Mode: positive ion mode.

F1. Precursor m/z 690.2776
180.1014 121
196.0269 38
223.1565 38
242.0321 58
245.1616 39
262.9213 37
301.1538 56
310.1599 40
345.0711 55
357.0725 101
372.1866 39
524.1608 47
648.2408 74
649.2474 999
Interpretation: Unassigned. Elutes at 7.4 min.

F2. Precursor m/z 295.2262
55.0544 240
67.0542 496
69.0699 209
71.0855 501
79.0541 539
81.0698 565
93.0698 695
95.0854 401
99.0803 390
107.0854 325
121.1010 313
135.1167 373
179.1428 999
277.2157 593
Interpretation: Likely formula C18H30O3 ([M+H]+, ion C18H31O3+). Elutes at 7.4 min.
Peak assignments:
277.2157: C18H29O2+ (H2O lost)
179.1428: C12H19O+ (C6H12O2 lost)
135.1167: C10H15+ (C8H16O3 lost)
121.1010: C9H13+ (C9H18O3 lost)
107.0854: C8H11+ (C10H20O3 lost)
99.0803: C6H11O+ (C12H20O2 lost)
95.0854: C7H11+
93.0698: C7H9+
81.0698: C6H9+
79.0541: C6H7+
71.0855: C5H11+
69.0699: C5H9+
67.0542: C5H7+
55.0544: C4H7+

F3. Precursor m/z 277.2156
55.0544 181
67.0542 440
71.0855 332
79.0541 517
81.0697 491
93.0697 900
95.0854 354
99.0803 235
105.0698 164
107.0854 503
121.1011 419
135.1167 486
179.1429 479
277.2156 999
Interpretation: Composition C18H29O2+; not identified further. Possibly an in-source product of F2. Elutes at 7.4 min.
Peak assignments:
277.2156: C18H29O2+ (precursor)
179.1429: C12H19O+ (C6H10O lost)
135.1167: C10H15+ (C8H14O2 lost)
121.1011: C9H13+ (C9H16O2 lost)
107.0854: C8H11+ (C10H18O2 lost)
105.0698: C8H9+ (C10H20O2 lost)
99.0803: C6H11O+ (C12H18O lost)
95.0854: C7H11+ (C11H18O2 lost)
93.0697: C7H9+ (C11H20O2 lost)
81.0697: C6H9+ (C12H20O2 lost)
79.0541: C6H7+ (C12H22O2 lost)
71.0855: C5H11+
67.0542: C5H7+
55.0544: C4H7+

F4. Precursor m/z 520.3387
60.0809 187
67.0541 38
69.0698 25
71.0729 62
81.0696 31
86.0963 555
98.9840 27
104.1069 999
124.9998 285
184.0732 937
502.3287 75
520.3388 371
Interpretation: Fragments are those of a lysophosphatidylcholine. Mass fits LPC 18:2, C26H50NO7P, as [M+H]+. Elutes at 7.4 min.
Peak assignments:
520.3388: C26H51NO7P+ (precursor)
502.3287: C26H49NO6P+ (H2O lost)
184.0732: C5H15NO4P+
124.9998: C2H6O4P+
104.1069: C5H14NO+
86.0963: C5H12N+
60.0809: C3H10N+

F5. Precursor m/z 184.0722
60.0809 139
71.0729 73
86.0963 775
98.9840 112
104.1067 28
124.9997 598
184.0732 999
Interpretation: Composition C5H15NO4P+; not identified further. May be an in-source fragment. Elutes at 7.5 min.
Peak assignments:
184.0732: C5H15NO4P+ (precursor)
124.9997: C2H6O4P+ (C3H9N lost)
98.9840: H4O4P+ (C5H11N lost)
86.0963: C5H12N+ (H3PO4 lost)
60.0809: C3H10N+ (C2H5O4P lost)

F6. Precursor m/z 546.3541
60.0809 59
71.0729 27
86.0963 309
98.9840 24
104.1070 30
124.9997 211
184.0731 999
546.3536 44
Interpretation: Level 3: LPC 20:3 | C28H52NO7P | [M+H]+. Elutes at 7.5 min.
Peak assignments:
546.3536: C28H53NO7P+ (precursor)
184.0731: C5H15NO4P+
124.9997: C2H6O4P+
86.0963: C5H12N+
60.0809: C3H10N+

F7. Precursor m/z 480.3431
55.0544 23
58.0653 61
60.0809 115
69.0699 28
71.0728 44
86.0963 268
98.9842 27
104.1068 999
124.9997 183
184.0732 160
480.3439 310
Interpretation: Composition C24H51NO6P+; not identified further. Likely class: Glycerophospholipids. Elutes at 7.5 min.
Peak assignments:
480.3439: C24H51NO6P+ (precursor)
184.0732: C5H15NO4P+
124.9997: C2H6O4P+
104.1068: C5H14NO+
86.0963: C5H12N+
60.0809: C3H10N+
58.0653: C3H8N+

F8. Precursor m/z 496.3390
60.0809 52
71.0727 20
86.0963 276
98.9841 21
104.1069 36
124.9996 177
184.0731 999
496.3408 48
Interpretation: lysophosphatidylcholine; LPC 16:0; C24H50NO7P; [M+H]+. Elutes at 7.5 min.
Peak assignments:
496.3408: C24H51NO7P+ (precursor)
184.0731: C5H15NO4P+
124.9996: C2H6O4P+
86.0963: C5H12N+
60.0809: C3H10N+

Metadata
Organism: Mus musculus
MS platform: Q Exactive
Study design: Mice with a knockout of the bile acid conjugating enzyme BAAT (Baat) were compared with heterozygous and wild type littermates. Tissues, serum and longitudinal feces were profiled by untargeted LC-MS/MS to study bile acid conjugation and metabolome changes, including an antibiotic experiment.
Run details: material: cecum; extract: 70% methanol
Project: BAAT knockout mouse metabolome
MassIVE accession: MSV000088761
